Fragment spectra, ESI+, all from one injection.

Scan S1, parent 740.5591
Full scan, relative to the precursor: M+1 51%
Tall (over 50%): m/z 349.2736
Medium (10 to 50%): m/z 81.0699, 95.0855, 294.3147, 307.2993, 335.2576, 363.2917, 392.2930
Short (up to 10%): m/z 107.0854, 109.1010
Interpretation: Composition C42H79NO7P+; not identified further. Class: Glycerophospholipids. (p = 0.99). It comes off at 911 s. CE 30.
Peak formulas, by exact mass: 392.2930 = C27H38NO+; 363.2917 = C26H37N+•; 349.2736 = C22H37O3+; 335.2576 = C21H35O3+; 307.2993 = C21H39O+; 294.3147 = C20H40N+; 109.1010 = C8H13+; 107.0854 = C8H11+; 95.0855 = C7H11+; 81.0699 = C6H9+

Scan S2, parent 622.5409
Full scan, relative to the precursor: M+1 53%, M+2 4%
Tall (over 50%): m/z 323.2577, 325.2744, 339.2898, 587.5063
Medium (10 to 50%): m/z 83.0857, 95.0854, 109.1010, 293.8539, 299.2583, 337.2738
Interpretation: C38H72NO5+; most likely C38H68O5 as [M+NH4]+. No structure assigned. Class: Glycerolipids. (p = 0.97). It comes off at 911 s. CE 30.
Peak formulas, by exact mass: 339.2898 = C21H39O3+; 337.2738 = C21H37O3+; 323.2577 = C20H35O3+; 299.2583 = C18H35O3+; 109.1010 = C8H13+; 95.0854 = C7H11+; 83.0857 = C6H11+

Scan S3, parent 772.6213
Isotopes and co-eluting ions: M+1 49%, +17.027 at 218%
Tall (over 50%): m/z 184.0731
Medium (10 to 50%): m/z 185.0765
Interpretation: Lipid: PC O-36:2 (C44H86NO7P, [M+H]+). It comes off at 911 s. CE 30.
Peak formulas, by exact mass: 184.0731 = C5H15NO4P+

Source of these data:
Source: Caenorhabditis elegans
Mass spectrometer: Thermo Orbitrap ID-X Tribrid
Study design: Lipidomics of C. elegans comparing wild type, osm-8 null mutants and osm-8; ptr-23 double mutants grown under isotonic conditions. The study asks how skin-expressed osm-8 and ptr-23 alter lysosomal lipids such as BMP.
Time: day 1 adult
Method: positive mode lipidomics, C18
Material: whole worms (day 1 adults)
Genotype: wild type
Medium: NGM plates with OP50, 51 mM NaCl
Data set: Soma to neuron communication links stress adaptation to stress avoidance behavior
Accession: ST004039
